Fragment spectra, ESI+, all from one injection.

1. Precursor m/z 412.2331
149.0964	207
299.1647	236	C19H23O3+ loss of C2H11NO4
303.1591	559	C18H23O4+ loss of C3H11NO3
317.1750	342	C19H25O4+ loss of C2H9NO3
345.1700	917	C20H25O5+ loss of CH9NO2
359.1850	238	C21H27O5+ loss of 2 H2O + NH3
363.1423	210
363.1809	326	C20H27O6+ loss of CH7NO
377.1973	999	C21H29O6+ loss of H2O + NH3
395.2130	214
Result: Likely formula C21H30O7 ([M+NH4]+, ion C21H34NO7+). Elutes at 489 s.

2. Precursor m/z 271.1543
91.0543	229	C7H7+ loss of C7H16O5
105.0700	129	C8H9+ loss of C6H14O5
119.0857	494	C9H11+ loss of C5H12O5
133.1013	769
161.0963	319	C11H13O+ loss of C3H10O4
165.0912	196	C10H13O2+ loss of C4H10O3
179.1068	184	C11H15O2+ loss of C3H8O3
193.1225	999	C12H17O2+ loss of C2H6O3
207.1019	168	C12H15O3+ loss of C2H8O2
239.1280	153	C13H19O4+ loss of CH4O
Result: Likely formula C14H22O5 ([M+H]+, ion C14H23O5+). Elutes at 491 s.

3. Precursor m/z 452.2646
105.0700	143	C8H9+
119.0857	490	C9H11+
123.0805	145	C8H11O+
147.0806	329	C10H11O+
161.0963	164	C11H13O+
165.0912	999	C10H13O2+
183.1018	500	C10H15O3+
189.0912	278	C12H13O2+
207.1019	986	C12H15O3+
225.1124	924	C12H17O4+
Result: Likely formula C24H34O7 ([M+NH4]+, ion C24H38NO7+). Elutes at 491 s.

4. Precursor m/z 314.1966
121.1014	82
133.1014	97
145.1014	205
163.1120	293	C11H15O+ loss of C5H13NO4
173.1328	431	C13H17+ loss of C3H11NO5
201.1276	83	C14H17O+ loss of C2H11NO4
219.1384	278	C14H19O2+ loss of C2H9NO3
223.1333	75	C13H19O3+ loss of C3H9NO2
237.1489	999	C14H21O3+ loss of C2H7NO2
297.1700	65	C16H25O5+ loss of NH3
Result: Composition C16H28NO5+; not identified further. Elutes at 494 s.

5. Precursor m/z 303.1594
131.0855	73
145.1013	68
149.0964	69
173.0965	70	C12H13O+ loss of C6H10O3
215.1071	999	C14H15O2+ loss of C4H8O2
229.1223	87	C15H17O2+ loss of C3H6O2
243.1378	103	C16H19O2+ loss of C2H4O2
271.1335	84	C17H19O3+ loss of CH4O
285.1490	124	C18H21O3+ loss of H2O
303.1595	420	C18H23O4+ (precursor)
Result: Composition C18H23O4+; not identified further. Elutes at 495 s.

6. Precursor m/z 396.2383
133.1012	442
151.1119	539	C10H15O+
193.1223	568	C12H17O2+
237.1475	607
273.1255	862
315.1958	411	C20H27O3+ loss of CH7NO3
329.1751	525	C20H25O4+ loss of CH9NO2
361.1635	424
361.2015	999	C21H29O5+ loss of H2O + NH3
379.1750	495
Result: Composition C21H34NO6+; not identified further. Elutes at 499 s.

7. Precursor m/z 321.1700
95.0492	451	C6H7O+
131.0856	372
145.1014	264
191.1068	412	C12H15O2+ loss of C6H10O3
209.1173	271	C12H17O3+ loss of C6H8O2
243.1383	484	C16H19O2+ loss of C2H6O3
247.0966	355	C14H15O4+ loss of C4H10O
249.1125	288	C14H17O4+ loss of C4H8O
303.1597	999	C18H23O4+ loss of H2O
321.1696	474	C18H25O5+ (precursor)
Result: Likely formula C18H24O5 ([M+H]+, ion C18H25O5+). Elutes at 502 s.
Possible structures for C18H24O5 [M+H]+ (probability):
  CC=CC=CC(=O)C1=C(O)C2(C)C(=O)C(C)(O)C1CC2OCC (in silico) 0.12
  something else 0.88

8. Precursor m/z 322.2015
119.0857	91	C9H11+
187.1121	67	C13H15O+ loss of C5H13NO3
189.1278	47	C13H17O+ loss of C5H11NO3
227.1433	73	C16H19O+ loss of C2H9NO3
241.1589	70	C17H21O+ loss of CH7NO3
259.1700	57	C17H23O2+ loss of CH5NO2
269.1541	75	C18H21O2+ loss of 2 H2O + NH3
287.1645	999	C18H23O3+ loss of H2O + NH3
305.1748	325	C18H25O4+ loss of NH3
322.2026	147	C18H28NO4+ (precursor)
Result: Likely formula C18H24O4 ([M+NH4]+, ion C18H28NO4+). Elutes at 502 s.
Possible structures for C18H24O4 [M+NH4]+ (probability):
  CC1=CC(=O)C(C)(CCC(=O)O)C2C3CC4CC12CC4(C)O3 0.14
  CC(C=CC1(O)C(C)=C(C2CC2)C(=O)CC1(C)C)=CC(=O)O 0.13
  C=CCC1=C(C)C(O)(C=CC(C)=CC(=O)O)C(C)(C)CC1=O 0.06
  CC12CCC34CC3(CC(=O)O)C(=O)CCC4C1(C)CCC2=O 0.06
  something else 0.61

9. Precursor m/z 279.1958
145.1013	199
149.0963	402
159.1170	162	C12H15+ loss of C5H12O3
163.1120	212	C11H15O+ loss of C6H12O2
191.1069	119	C12H15O2+ loss of C5H12O
205.1589	287	C14H21O+ loss of C3H6O2
219.1744	123	C15H23O+ loss of C2H4O2
223.1330	138	C13H19O3+ loss of C4H8
247.1694	410	C16H23O2+ loss of CH4O
279.1956	999	C17H27O3+ (precursor)
Result: Composition C17H27O3+; not identified further. Elutes at 505 s.

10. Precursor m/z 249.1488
107.0857	370	C8H11+ loss of C7H10O3
133.1013	236
151.1120	999	C10H15O+ loss of C5H6O2
171.1169	203	C13H15+ loss of C2H6O3
175.1119	217	C12H15O+ loss of C3H6O2
189.0914	240	C12H13O2+ loss of C3H8O
189.1276	333	C13H17O+ loss of C2H4O2
217.0868	246
217.1224	327	C14H17O2+ loss of CH4O
249.1488	916	C15H21O3+ (precursor)
Result: Composition C15H21O3+; not identified further. Elutes at 505 s.

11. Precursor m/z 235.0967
91.0543	79	C7H7+ loss of C6H8O4
119.0857	150	C9H11+ loss of C4H4O4
147.0806	390	C10H11O+ loss of C3H4O3
161.0962	70	C11H13O+ loss of C2H2O3
165.0912	168	C10H13O2+ loss of C3H2O2
175.0755	999	C11H11O2+ loss of C2H4O2
175.1106	70
191.1068	70	C12H15O2+ loss of CO2
207.1017	280	C12H15O3+ loss of CO
235.0966	90	C13H15O4+ (precursor)
Result: Composition C13H15O4+; not identified further. Elutes at 506 s.

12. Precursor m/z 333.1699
95.0493	354	C6H7O+
135.0805	246	C9H11O+ loss of C10H14O4
137.0962	207	C9H13O+ loss of C10H12O4
173.0964	203	C12H13O+ loss of C7H12O4
241.1223	214	C16H17O2+ loss of C3H8O3
255.1383	239	C17H19O2+ loss of C2H6O3
283.1332	182	C18H19O3+ loss of CH6O2
301.1438	214	C18H21O4+ loss of CH4O
315.1599	999	C19H23O4+ loss of H2O
333.1690	343	C19H25O5+ (precursor)
Result: Composition C19H25O5+; not identified further. Elutes at 507 s.

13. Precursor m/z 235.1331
105.0700	139	C8H9+ loss of C6H10O3
119.0857	250	C9H11+ loss of C5H8O3
133.1013	270
147.1169	125	C11H15+ loss of C3H4O3
157.1014	115	C12H13+ loss of C2H6O3
161.0964	428	C11H13O+ loss of C3H6O2
175.1120	903	C12H15O+ loss of C2H4O2
189.1274	183	C13H17O+ loss of CH2O2
203.1068	692	C13H15O2+ loss of CH4O
235.1332	999	C14H19O3+ (precursor)
Result: Composition C14H19O3+; not identified further. Elutes at 512 s.

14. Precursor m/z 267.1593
99.0442	157	C5H7O2+ loss of C10H16O2
123.0442	96	C7H7O2+ loss of C8H16O2
133.1013	108
147.1169	94	C11H15+ loss of C4H8O4
175.1120	403	C12H15O+ loss of C3H8O3
189.1276	140	C13H17O+ loss of C2H6O3
193.1225	98	C12H17O2+ loss of C3H6O2
203.1434	124	C14H19O+ loss of CH2O2 + H2O
207.1382	155	C13H19O2+ loss of C2H4O2
235.1333	999	C14H19O3+ loss of CH4O
Result: Composition C15H23O4+; not identified further. Elutes at 513 s.

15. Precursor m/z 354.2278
109.0650	473	C7H9O+
155.1070	456	C9H15O2+ loss of C10H17NO3
259.1339	395	C16H19O3+ loss of C3H13NO2
287.1643	390	C18H23O3+ loss of CH9NO2
305.1386	429
305.1752	999	C18H25O4+ loss of CH7NO
319.1541	493
319.1908	765	C19H27O4+ loss of H2O + NH3
337.1639	541
337.2015	526	C19H29O5+ loss of NH3
Result: Likely formula C19H28O5 ([M+NH4]+, ion C19H32NO5+). Elutes at 513 s.

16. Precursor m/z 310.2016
98.0966	57	C6H12N+
100.1122	193	C6H14N+
111.0806	232	C7H11O+ loss of C10H17NO3
123.0806	82	C8H11O+ loss of C9H17NO3
151.0756	50	C9H11O2+ loss of C8H17NO2
183.1018	305	C10H15O3+ loss of C7H13NO
236.1648	999	C14H22NO2+ loss of C3H6O2
250.1804	42	C15H24NO2+ loss of C2H4O2
278.1754	93	C16H24NO3+ loss of CH4O
310.2018	590	C17H28NO4+ (precursor)
Result: Composition C17H28NO4+; not identified further. Elutes at 515 s.

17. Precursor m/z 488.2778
86.0967	203	C5H12N+
93.0701	89	C7H9+
104.1071	860	C5H14NO+
107.0856	83	C8H11+
124.9999	88	C2H6O4P+
131.0858	89
133.1013	89
184.0736	999	C5H15NO4P+
209.1166	83	C12H17O3+
470.2702	93
Result: Lipid: LPC 16:4 (C24H42NO7P, [M+H]+). Double-bond position and branching are not determined. Elutes at 517 s.

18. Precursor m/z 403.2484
93.0701	506	C7H9+
95.0856	707	C7H11+
99.0443	455	C5H7O2+
107.0859	602	C8H11+
109.1014	478	C8H13+
119.0858	498	C9H11+
131.0859	452
133.1014	999
135.0806	472	C9H11O+
149.0962	547
Result: Composition C24H35O5+; not identified further. Elutes at 518 s.

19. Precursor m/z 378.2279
93.0700	152	C7H9+
95.0493	688	C6H7O+
95.0857	219	C7H11+
121.1013	351
137.0963	194	C9H13O+
139.1119	327	C9H15O+
165.0913	999	C10H13O2+
179.1070	100	C11H15O2+ loss of C10H17NO3
235.1695	108	C15H23O2+ loss of C6H9NO3
343.1586	123
Result: Composition C21H32NO5+; not identified further. Elutes at 518 s.

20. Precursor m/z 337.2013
97.0285	372	C5H5O2+
121.0649	371	C8H9O+
131.0857	999
145.1013	418
149.0963	651
191.1068	472	C12H15O2+ loss of C7H14O3
209.1173	920	C12H17O3+ loss of C7H12O2
241.1229	368	C16H17O2+ loss of C3H12O3
301.1438	502
337.2019	378	C19H29O5+ (precursor)
Result: Composition C19H29O5+; not identified further. Elutes at 520 s.

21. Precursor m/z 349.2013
95.0857	357	C7H11+
107.0492	497	C7H7O+
107.0857	325	C8H11+
113.0963	441	C7H13O+
125.0599	999	C7H9O2+
155.1068	719	C9H15O2+ loss of C11H14O3
285.1850	372	C19H25O2+ loss of CH2O2 + H2O
313.1800	347	C20H25O3+ loss of 2 H2O
331.1904	696	C20H27O4+ loss of H2O
349.2015	710	C20H29O5+ (precursor)
Result: Likely formula C20H28O5 ([M+H]+, ion C20H29O5+). Elutes at 520 s.

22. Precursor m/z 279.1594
131.0856	96
145.1014	119
149.0236	152	C8H5O3+ loss of C8H18O
159.1170	182	C12H15+ loss of C4H8O4
161.0964	112	C11H13O+ loss of C5H10O3
187.1119	92	C13H15O+ loss of C3H8O3
201.1277	117	C14H17O+ loss of C2H6O3
219.1383	999	C14H19O2+ loss of C2H4O2
247.1332	125	C15H19O3+ loss of CH4O
279.1596	456	C16H23O4+ (precursor)
Result: Composition C16H23O4+; not identified further. Elutes at 526 s.

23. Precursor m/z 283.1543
121.1013	175
131.0857	999
145.1014	630
149.0964	903
163.1120	358	C11H15O+ loss of C4H8O4
173.0965	199	C12H13O+ loss of C3H10O4
191.1069	429	C12H15O2+ loss of C3H8O3
201.0914	205	C13H13O2+ loss of C2H10O3
205.1226	341	C13H17O2+ loss of C2H6O3
223.1331	693	C13H19O3+ loss of C2H4O2
Result: Likely formula C15H22O5 ([M+H]+, ion C15H23O5+). Elutes at 527 s.

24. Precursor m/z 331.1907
93.0700	164	C7H9+
109.1013	298	C8H13+
111.1171	223	C8H15+
119.0856	173	C9H11+
145.1015	190
159.0810	289	C11H11O+ loss of C9H16O3
185.0966	198	C13H13O+ loss of C7H14O3
187.1125	186	C13H15O+ loss of C7H12O3
313.1801	466	C20H25O3+ loss of H2O
331.1904	999	C20H27O4+ (precursor)
Result: Composition C20H27O4+; not identified further. Elutes at 529 s.

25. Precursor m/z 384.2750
91.0544	722	C7H7+
93.0701	576	C7H9+
107.0856	583	C8H11+
117.0701	866	C9H9+
119.0857	594	C9H11+
131.0857	753
133.1014	999
161.0965	898	C11H13O+
183.1171	712	C14H15+
201.1275	593	C14H17O+ loss of C7H21NO4
Result: Composition C21H38NO5+; not identified further. Elutes at 530 s.

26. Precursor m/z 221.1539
119.0857	97	C9H11+ loss of C5H10O2
121.1013	564
123.0806	354	C8H11O+ loss of C6H10O
147.0807	116	C10H11O+ loss of C4H10O
147.1170	999	C11H15+ loss of C3H6O2
163.1119	616	C11H15O+ loss of C3H6O
165.0549	113
165.0912	458	C10H13O2+ loss of C4H8
189.1276	739	C13H17O+ loss of CH4O
221.1539	785	C14H21O2+ (precursor)
Result: Composition C14H21O2+; not identified further. Elutes at 530 s.

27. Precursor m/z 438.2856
133.1013	531
147.1169	342	C11H15+
151.1120	458	C10H15O+
193.1227	329	C12H17O2+
211.1330	336	C12H19O3+
325.2165	588	C22H29O2+ loss of C2H11NO4
343.2272	999	C22H31O3+ loss of C2H9NO3
361.2379	816	C22H33O4+ loss of C2H7NO2
385.2394	719
403.2498	330
Result: Likely formula C24H36O6 ([M+NH4]+, ion C24H40NO6+). Elutes at 530 s.

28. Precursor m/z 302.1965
119.0858	314	C9H11+ loss of C6H17NO5
133.1014	334
143.0857	199	C11H11+ loss of C4H17NO5
147.0806	702	C10H11O+ loss of C5H17NO4
161.0964	774	C11H13O+ loss of C4H15NO4
179.1069	370
189.0914	362	C12H13O2+ loss of C3H15NO3
193.1226	737	C12H17O2+ loss of C3H11NO3
203.1071	213	C13H15O2+ loss of C2H13NO3
221.1175	999	C13H17O3+ loss of C2H11NO2
Result: Likely formula C15H24O5 ([M+NH4]+, ion C15H28NO5+). Elutes at 532 s.

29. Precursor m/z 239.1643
85.0650	222	C5H9O+ loss of C9H14O2
109.0649	201	C7H9O+ loss of C7H14O2
137.0963	363	C9H13O+ loss of C5H10O2
151.0756	160	C9H11O2+ loss of C5H12O
165.0549	181
179.1069	281	C11H15O2+ loss of C3H8O
193.1225	368	C12H17O2+ loss of C2H6O
207.1019	316
221.1538	399	C14H21O2+ loss of H2O
239.1643	999	C14H23O3+ (precursor)
Result: Composition C14H23O3+; not identified further. Elutes at 536 s.

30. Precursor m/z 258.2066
81.0701	97	C6H9+ loss of C8H19NO3
95.0856	76	C7H11+ loss of C7H17NO3
107.0856	75	C8H11+ loss of C6H17NO3
121.1013	64
163.1483	210	C12H19+ loss of C2H9NO3
173.1327	83	C13H17+ loss of CH11NO3
180.1748	243	C12H22N+ loss of C2H6O3
181.1588	100	C12H21O+ loss of C2H7NO2
208.1697	134	C13H22NO+ loss of CH6O2
226.1804	999	C13H24NO2+ loss of CH4O
Result: Composition C14H28NO3+; not identified further. Class: Fatty Acyls. Elutes at 537 s.

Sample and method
Source given for the study: Ocean Environmental Samples
Mass spectrometer: Q Exactive
Study design: Ocean environmental samples from a CCE P2107 cruise were analysed by LC-MS on a Q Exactive, with domoic acid and related toxin standards.
Method: Q Exactive
Setting: ocean, CCE P2107 cruise
Title: 220420 CCEP2107JA EnvMetabOrbi
